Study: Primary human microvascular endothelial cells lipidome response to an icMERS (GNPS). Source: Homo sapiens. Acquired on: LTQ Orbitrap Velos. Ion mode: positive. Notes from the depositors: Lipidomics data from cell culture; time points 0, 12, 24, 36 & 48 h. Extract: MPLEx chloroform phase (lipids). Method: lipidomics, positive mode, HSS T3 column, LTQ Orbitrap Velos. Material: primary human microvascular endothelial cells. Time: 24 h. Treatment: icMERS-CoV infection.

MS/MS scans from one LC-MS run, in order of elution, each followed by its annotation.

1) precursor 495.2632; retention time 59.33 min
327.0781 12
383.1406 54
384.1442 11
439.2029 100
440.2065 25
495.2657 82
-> The ion is C30H40O4P+. Likely class: Organic phosphoric acids and derivatives. Possibly formed in the source. Estimated probability 1.00.
Assigned peaks: 495.2657 C30H40O4P+ (precursor); 439.2029 C26H32O4P+ loss of C4H8; 383.1406 C22H24O4P+ loss of C8H16; 327.0781 C18H16O4P+ loss of C12H24

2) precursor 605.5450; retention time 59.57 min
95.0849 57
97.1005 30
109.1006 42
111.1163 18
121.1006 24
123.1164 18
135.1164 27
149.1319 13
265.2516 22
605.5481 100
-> Ion C39H73O4+, likely [M+H-H2O]+ of C39H74O5; structure open. Likely class: Glycerolipids. Estimated probability 0.95.
Assigned peaks: 605.5481 C39H73O4+ (precursor); 265.2516 C18H33O+; 149.1319 C11H17+; 135.1164 C10H15+; 123.1164 C9H15+; 121.1006 C9H13+; 111.1163 C8H15+; 109.1006 C8H13+; 97.1005 C7H13+; 95.0849 C7H11+

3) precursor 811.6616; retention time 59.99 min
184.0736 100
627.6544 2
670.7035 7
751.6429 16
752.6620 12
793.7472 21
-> Fragments are those of a sphingomyelin. Mass fits SM 42:3;O2, C47H91N2O6P, as [M+H]+. Only the total of carbons and double bonds is known.
Assigned peaks: 751.6429 C45H88N2O4P+ loss of C2H4O2; 184.0736 C5H15NO4P+

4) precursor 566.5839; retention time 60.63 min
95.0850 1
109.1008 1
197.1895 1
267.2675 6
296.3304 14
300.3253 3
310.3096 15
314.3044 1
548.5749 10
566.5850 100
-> Ion C37H76NO2+, likely [M+H]+ of C37H75NO2; structure open. Estimated probability 0.87.
Assigned peaks: 566.5850 C37H76NO2+ (precursor); 548.5749 C37H74NO+ loss of H2O; 314.3044 C19H40NO2+; 310.3096 C20H40NO+; 300.3253 C19H42NO+; 296.3304 C20H42N+; 267.2675 C18H35O+; 197.1895 C13H25O+; 109.1008 C8H13+; 95.0850 C7H11+

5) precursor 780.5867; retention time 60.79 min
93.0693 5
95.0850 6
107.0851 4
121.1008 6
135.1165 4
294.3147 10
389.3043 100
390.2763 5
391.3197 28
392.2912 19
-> The ion is C45H83NO7P+. Likely class: Glycerophospholipids. Estimated probability 1.00.
Assigned peaks: 392.2912 C20H43NO4P+; 391.3197 C25H43O3+; 389.3043 C25H41O3+; 294.3147 C20H40N+; 121.1008 C9H13+; 107.0851 C8H11+; 95.0850 C7H11+; 93.0693 C7H9+

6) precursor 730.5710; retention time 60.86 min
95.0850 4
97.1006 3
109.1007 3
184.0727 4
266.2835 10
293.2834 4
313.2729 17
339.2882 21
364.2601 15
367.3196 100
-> The ion is C41H81NO7P+. Likely class: Glycerophospholipids. Estimated probability 0.99.
Assigned peaks: 367.3196 C23H43O3+; 364.2601 C18H39NO4P+; 339.2882 C21H39O3+; 313.2729 C19H37O3+; 266.2835 C18H36N+; 184.0727 C5H15NO4P+; 95.0850 C7H11+

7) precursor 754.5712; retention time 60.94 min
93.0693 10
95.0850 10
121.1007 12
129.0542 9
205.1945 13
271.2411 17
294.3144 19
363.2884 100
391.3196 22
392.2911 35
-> The ion is C43H81NO7P+. Likely class: Glycerophospholipids. Estimated probability 1.00.
Assigned peaks: 392.2911 C20H43NO4P+; 391.3196 C25H43O3+; 363.2884 C23H39O3+; 294.3144 C20H40N+; 271.2411 C20H31+; 205.1945 C15H25+; 129.0542 C6H9O3+; 121.1007 C9H13+; 95.0850 C7H11+; 93.0693 C7H9+

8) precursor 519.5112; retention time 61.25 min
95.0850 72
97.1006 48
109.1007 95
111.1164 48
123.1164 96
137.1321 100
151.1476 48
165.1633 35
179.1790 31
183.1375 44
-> Ion formula probably C35H67O2+. Estimated probability 0.81.
Assigned peaks: 183.1375 C11H19O2+; 179.1790 C13H23+; 165.1633 C12H21+; 151.1476 C11H19+; 137.1321 C10H17+; 123.1164 C9H15+; 111.1164 C8H15+; 109.1007 C8H13+; 97.1006 C7H13+; 95.0850 C7H11+

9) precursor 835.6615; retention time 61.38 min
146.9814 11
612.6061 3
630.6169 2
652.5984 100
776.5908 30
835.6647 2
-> [M+Na]+ of SM 42:2;O2, C47H93N2O6P. Estimated probability 0.94.
Assigned peaks: 835.6647 C47H93N2NaO6P+ (precursor); 776.5908 C44H84NNaO6P+ loss of C3H9N; 146.9814 C2H5NaO4P+

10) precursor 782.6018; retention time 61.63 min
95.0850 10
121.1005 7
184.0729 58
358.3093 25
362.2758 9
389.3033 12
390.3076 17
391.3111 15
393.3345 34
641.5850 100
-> The ion is C45H85NO7P+. Likely class: Glycerophospholipids. Estimated probability 0.99.
Assigned peaks: 641.5850 C43H77O3+ loss of C2H8NO4P; 393.3345 C25H45O3+; 389.3033 C25H41O3+; 358.3093 C24H40NO+; 184.0729 C5H15NO4P+; 121.1005 C9H13+; 95.0850 C7H11+

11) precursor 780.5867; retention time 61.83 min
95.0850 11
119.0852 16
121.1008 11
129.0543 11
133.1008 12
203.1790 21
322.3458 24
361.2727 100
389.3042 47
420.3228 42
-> The ion is C45H83NO7P+. Likely class: Glycerophospholipids. Estimated probability 1.00.
Assigned peaks: 420.3228 C22H47NO4P+; 389.3042 C25H41O3+; 361.2727 C23H37O3+; 322.3458 C22H44N+; 203.1790 C15H23+; 133.1008 C10H13+; 129.0543 C6H9O3+; 121.1008 C9H13+; 119.0852 C9H11+; 95.0850 C7H11+

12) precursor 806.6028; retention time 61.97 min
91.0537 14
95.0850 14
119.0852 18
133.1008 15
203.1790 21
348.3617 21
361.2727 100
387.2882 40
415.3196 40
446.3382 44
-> The ion is C47H85NO7P+. Likely class: Glycerophospholipids. Estimated probability 0.97.
Assigned peaks: 446.3382 C24H49NO4P+; 415.3196 C27H43O3+; 387.2882 C25H39O3+; 361.2727 C23H37O3+; 348.3617 C24H46N+; 203.1790 C15H23+; 133.1008 C10H13+; 119.0852 C9H11+; 95.0850 C7H11+; 91.0537 C7H7+

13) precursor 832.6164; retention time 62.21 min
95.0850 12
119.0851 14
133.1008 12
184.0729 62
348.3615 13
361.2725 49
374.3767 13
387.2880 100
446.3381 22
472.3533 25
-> The ion is C49H87NO7P+. Likely class: Glycerophospholipids. Estimated probability 0.97.
Assigned peaks: 472.3533 C26H51NO4P+; 446.3381 C24H49NO4P+; 387.2880 C25H39O3+; 374.3767 C26H48N+; 361.2725 C23H37O3+; 348.3615 C24H46N+; 184.0729 C5H15NO4P+; 133.1008 C10H13+; 119.0851 C9H11+; 95.0850 C7H11+

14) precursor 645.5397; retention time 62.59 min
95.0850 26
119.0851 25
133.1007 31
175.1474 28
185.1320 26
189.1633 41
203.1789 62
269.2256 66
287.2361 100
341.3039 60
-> Ion C41H73O5+, likely [M+H]+ of C41H72O5; structure open. Likely class: Glycerolipids. Estimated probability 0.99.
Assigned peaks: 341.3039 C21H41O3+; 287.2361 C20H31O+; 269.2256 C20H29+; 203.1789 C15H23+; 189.1633 C14H21+; 185.1320 C14H17+; 175.1474 C13H19+; 133.1007 C10H13+; 119.0851 C9H11+; 95.0850 C7H11+

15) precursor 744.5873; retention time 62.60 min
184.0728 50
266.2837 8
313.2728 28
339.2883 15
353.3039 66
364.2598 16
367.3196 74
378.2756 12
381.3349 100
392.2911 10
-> [M+H]+ of PC O-34:2, C42H82NO7P (rule-based lipid annotation).
Assigned peaks: 392.2911 C20H43NO4P+; 381.3349 C24H45O3+; 378.2756 C19H41NO4P+; 367.3196 C23H43O3+; 364.2598 C18H39NO4P+; 353.3039 C22H41O3+; 339.2883 C21H39O3+; 313.2728 C19H37O3+; 266.2837 C18H36N+; 184.0728 C5H15NO4P+

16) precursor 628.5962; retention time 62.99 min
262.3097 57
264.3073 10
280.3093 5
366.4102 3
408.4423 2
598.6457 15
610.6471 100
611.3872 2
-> Unassigned.

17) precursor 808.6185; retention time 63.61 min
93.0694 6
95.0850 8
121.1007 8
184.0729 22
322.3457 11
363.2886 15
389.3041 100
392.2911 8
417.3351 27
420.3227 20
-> The ion is C47H87NO7P+. Likely class: Glycerophospholipids. Estimated probability 1.00.
Assigned peaks: 420.3227 C22H47NO4P+; 417.3351 C27H45O3+; 392.2911 C20H43NO4P+; 389.3041 C25H41O3+; 363.2886 C23H39O3+; 322.3457 C22H44N+; 184.0729 C5H15NO4P+; 121.1007 C9H13+; 95.0850 C7H11+; 93.0694 C7H9+

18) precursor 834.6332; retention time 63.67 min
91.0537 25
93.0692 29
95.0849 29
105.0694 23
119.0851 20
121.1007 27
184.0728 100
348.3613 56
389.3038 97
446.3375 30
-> The ion is C49H89NO7P+. Likely class: Glycerophospholipids. Estimated probability 0.98.
Assigned peaks: 446.3375 C24H49NO4P+; 389.3038 C25H41O3+; 348.3613 C24H46N+; 184.0728 C5H15NO4P+; 121.1007 C9H13+; 119.0851 C9H11+; 105.0694 C8H9+; 95.0849 C7H11+; 93.0692 C7H9+; 91.0537 C7H7+

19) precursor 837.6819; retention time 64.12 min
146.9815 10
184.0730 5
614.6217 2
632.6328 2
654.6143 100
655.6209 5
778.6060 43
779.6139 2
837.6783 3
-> Ion C47H95N2NaO6P+, likely [M+Na]+ of C47H95N2O6P; structure open. Likely class: Sphingolipids. Estimated probability 0.99.
Assigned peaks: 837.6783 C47H95N2NaO6P+ (precursor); 778.6060 C44H86NNaO6P+ loss of C3H9N; 146.9815 C2H5NaO4P+

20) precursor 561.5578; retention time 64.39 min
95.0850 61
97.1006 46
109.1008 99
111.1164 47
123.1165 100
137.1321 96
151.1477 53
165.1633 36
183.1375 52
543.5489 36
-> Ion formula probably C38H73O2+. Estimated probability 0.78.
Assigned peaks: 543.5489 C38H71O+ loss of H2O; 183.1375 C11H19O2+; 165.1633 C12H21+; 151.1477 C11H19+; 137.1321 C10H17+; 123.1165 C9H15+; 111.1164 C8H15+; 109.1008 C8H13+; 97.1006 C7H13+; 95.0850 C7H11+

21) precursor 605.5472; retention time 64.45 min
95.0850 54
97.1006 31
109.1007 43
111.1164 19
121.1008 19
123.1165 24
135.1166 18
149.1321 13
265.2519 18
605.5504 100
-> Ion C39H73O4+, likely [M+H-H2O]+ of C39H74O5; structure open. Likely class: Glycerolipids. Estimated probability 0.95.
Assigned peaks: 605.5504 C39H73O4+ (precursor); 265.2519 C18H33O+; 149.1321 C11H17+; 135.1166 C10H15+; 123.1165 C9H15+; 121.1008 C9H13+; 111.1164 C8H15+; 109.1007 C8H13+; 97.1006 C7H13+; 95.0850 C7H11+

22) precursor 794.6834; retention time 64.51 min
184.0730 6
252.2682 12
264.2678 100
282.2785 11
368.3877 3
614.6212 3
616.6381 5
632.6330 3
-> Ion C48H92NO7+, likely [M+H-H2O]+ of C48H93NO8; structure open. Likely class: Sphingolipids. Estimated probability 0.99.
Assigned peaks: 616.6381 C42H82NO+ loss of C6H10O6; 282.2785 C18H36NO+; 264.2678 C18H34N+; 252.2682 C17H34N+

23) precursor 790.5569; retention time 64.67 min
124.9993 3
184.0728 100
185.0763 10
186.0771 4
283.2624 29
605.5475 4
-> Ion C42H81NO10P+, likely [M+H]+ of C42H80NO10P; structure open. Likely class: Glycerophospholipids. Estimated probability 0.91.
Assigned peaks: 605.5475 C39H73O4+ loss of C3H8NO6P; 283.2624 C18H35O2+; 184.0728 C5H15NO4P+

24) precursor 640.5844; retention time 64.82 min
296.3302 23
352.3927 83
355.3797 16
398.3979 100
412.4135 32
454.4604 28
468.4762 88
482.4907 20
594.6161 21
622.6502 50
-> The ion is C39H78NO5+. Likely class: Glycerolipids. Estimated probability 0.99.
Assigned peaks: 482.4907 C31H64NO2+ loss of C8H14O3; 468.4762 C30H62NO2+ loss of C9H16O3; 454.4604 C29H60NO2+ loss of C10H18O3; 412.4135 C26H54NO2+; 398.3979 C25H52NO2+; 352.3927 C24H50N+; 296.3302 C20H42N+

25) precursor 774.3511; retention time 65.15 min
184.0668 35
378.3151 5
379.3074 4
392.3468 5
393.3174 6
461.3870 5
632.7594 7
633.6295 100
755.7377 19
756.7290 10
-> Unknown.

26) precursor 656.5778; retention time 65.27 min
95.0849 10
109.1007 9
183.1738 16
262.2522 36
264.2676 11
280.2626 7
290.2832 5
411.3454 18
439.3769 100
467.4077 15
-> The ion is C39H78NO6+. Likely class: Glycerolipids. Estimated probability 1.00.
Assigned peaks: 467.4077 C29H55O4+ loss of C10H23NO2; 439.3769 C27H51O4+; 411.3454 C25H47O4+; 290.2832 C20H36N+; 280.2626 C18H34NO+; 264.2676 C18H34N+; 262.2522 C18H32N+; 183.1738 C12H23O+; 109.1007 C8H13+; 95.0849 C7H11+

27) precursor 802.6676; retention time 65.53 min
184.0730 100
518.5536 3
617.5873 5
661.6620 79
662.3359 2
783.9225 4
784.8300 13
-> [M+H]+ of PC O-38:1, C46H92NO7P (rule-based lipid annotation).
Assigned peaks: 184.0730 C5H15NO4P+

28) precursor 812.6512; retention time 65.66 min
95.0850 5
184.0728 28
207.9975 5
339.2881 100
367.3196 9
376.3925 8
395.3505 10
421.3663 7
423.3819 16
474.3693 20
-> Ion C47H91NO7P+, likely [M+H]+ of C47H90NO7P; structure open. Likely class: Glycerophospholipids. Estimated probability 0.99.
Assigned peaks: 474.3693 C26H53NO4P+; 423.3819 C27H51O3+; 421.3663 C27H49O3+; 395.3505 C25H47O3+; 376.3925 C26H50N+; 367.3196 C23H43O3+; 339.2881 C21H39O3+; 184.0728 C5H15NO4P+; 95.0850 C7H11+

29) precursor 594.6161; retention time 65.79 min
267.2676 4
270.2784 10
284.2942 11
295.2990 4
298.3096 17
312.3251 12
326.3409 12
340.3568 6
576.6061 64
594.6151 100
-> Ion C39H80NO2+, likely [M+H]+ of C39H79NO2; structure open. Estimated probability 0.88.
Assigned peaks: 594.6151 C39H80NO2+ (precursor); 576.6061 C39H78NO+ loss of H2O; 340.3568 C22H46NO+; 326.3409 C21H44NO+; 312.3251 C20H42NO+; 298.3096 C19H40NO+; 295.2990 C20H39O+; 284.2942 C18H38NO+; 270.2784 C17H36NO+; 267.2676 C18H35O+

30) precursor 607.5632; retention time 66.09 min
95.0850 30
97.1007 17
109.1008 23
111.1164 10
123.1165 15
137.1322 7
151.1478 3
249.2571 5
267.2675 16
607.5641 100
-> The ion is C39H75O4+. Likely class: Glycerolipids. Estimated probability 1.00.
Assigned peaks: 607.5641 C39H75O4+ (precursor); 267.2675 C18H35O+; 249.2571 C18H33+; 151.1478 C11H19+; 137.1322 C10H17+; 123.1165 C9H15+; 111.1164 C8H15+; 109.1008 C8H13+; 97.1007 C7H13+; 95.0850 C7H11+

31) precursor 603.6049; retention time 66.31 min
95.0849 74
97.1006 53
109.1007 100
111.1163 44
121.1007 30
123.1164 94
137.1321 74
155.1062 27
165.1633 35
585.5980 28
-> Ion formula probably C41H79O2+. This ion alone may not settle the call. Estimated probability 0.58.
Assigned peaks: 165.1633 C12H21+; 155.1062 C9H15O2+; 137.1321 C10H17+; 123.1164 C9H15+; 121.1007 C9H13+; 111.1163 C8H15+; 109.1007 C8H13+; 97.1006 C7H13+; 95.0849 C7H11+

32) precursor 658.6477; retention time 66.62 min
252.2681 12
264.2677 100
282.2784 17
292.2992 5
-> Lipid: Cer 18:1;O2/26:1 (C44H85NO3, [M+H-H2O]+).
Assigned peaks: 292.2992 C20H38N+; 282.2784 C18H36NO+; 264.2677 C18H34N+; 252.2681 C17H34N+

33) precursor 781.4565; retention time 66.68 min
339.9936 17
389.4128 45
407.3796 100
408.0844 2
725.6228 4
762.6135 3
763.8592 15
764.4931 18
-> Not annotated.

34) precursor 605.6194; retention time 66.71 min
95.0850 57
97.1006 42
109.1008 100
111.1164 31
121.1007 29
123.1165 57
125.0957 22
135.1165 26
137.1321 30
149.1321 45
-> Ion C41H81O2+, likely [M+H]+ of C41H80O2; structure open. Estimated probability 0.76.
Assigned peaks: 149.1321 C11H17+; 137.1321 C10H17+; 135.1165 C10H15+; 125.0957 C8H13O+; 123.1165 C9H15+; 121.1007 C9H13+; 111.1164 C8H15+; 109.1008 C8H13+; 97.1006 C7H13+; 95.0850 C7H11+

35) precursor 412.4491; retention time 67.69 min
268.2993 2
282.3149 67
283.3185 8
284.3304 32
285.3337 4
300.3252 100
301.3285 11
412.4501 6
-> Ion C27H58NO+, likely [M]+ of C27H58NO; structure open. Likely class: Organonitrogen compounds. Estimated probability 0.92.
Assigned peaks: 412.4501 C27H58NO+ (precursor); 300.3252 C19H42NO+ loss of C8H16; 284.3304 C19H42N+ loss of C8H16O; 282.3149 C19H40N+ loss of C8H18O

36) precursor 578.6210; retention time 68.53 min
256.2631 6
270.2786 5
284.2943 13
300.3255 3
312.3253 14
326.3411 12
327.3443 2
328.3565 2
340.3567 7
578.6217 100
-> Ion C39H80NO+, likely [M+H]+ of C39H79NO; structure open. Estimated probability 0.90.
Ranked candidates for C39H79NO [M+H]+: nonatriacontanamide, CCCCCCCCCCCCCCCCCCCCCCCCCCCCCCCCCCCCCCC(N)=O 9%; N-octadecylhenicosanamide, CCCCCCCCCCCCCCCCCCCCC(=O)NCCCCCCCCCCCCCCCCCC 6%; CCCCCCCCCCCCCCCCCCCCCC(=O)NCCCCCCCCCCCCCCCCC (in silico) 4%; CCCCCCCCCCCCCCCCCCCNC(=O)CCCCCCCCCCCCCCCCCCC (in silico) 4%; not listed 77%
Assigned peaks: 578.6217 C39H80NO+ (precursor); 340.3567 C22H46NO+; 328.3565 C21H46NO+; 326.3411 C21H44NO+; 312.3253 C20H42NO+; 300.3255 C19H42NO+; 284.2943 C18H38NO+; 270.2786 C17H36NO+; 256.2631 C16H34NO+

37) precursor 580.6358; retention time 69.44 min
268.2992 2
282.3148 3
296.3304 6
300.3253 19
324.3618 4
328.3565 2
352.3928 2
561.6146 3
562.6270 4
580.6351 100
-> Ion C39H82NO+, likely [M+H]+ of C39H81NO; structure open. Likely class: Organonitrogen compounds. Estimated probability 0.74.
Assigned peaks: 580.6351 C39H82NO+ (precursor); 562.6270 C39H80N+ loss of H2O; 352.3928 C24H50N+; 328.3565 C21H46NO+; 324.3618 C22H46N+; 300.3253 C19H42NO+; 296.3304 C20H42N+; 282.3148 C19H40N+; 268.2992 C18H38N+

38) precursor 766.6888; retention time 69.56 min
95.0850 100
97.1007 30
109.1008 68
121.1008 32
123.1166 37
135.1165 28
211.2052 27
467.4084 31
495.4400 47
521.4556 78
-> Lipid: TG 44:1 (C47H88O6, [M+NH4]+).
Assigned peaks: 521.4556 C33H61O4+; 495.4400 C31H59O4+; 467.4084 C29H55O4+; 211.2052 C14H27O+; 135.1165 C10H15+; 123.1166 C9H15+; 121.1008 C9H13+; 109.1008 C8H13+; 97.1007 C7H13+; 95.0850 C7H11+
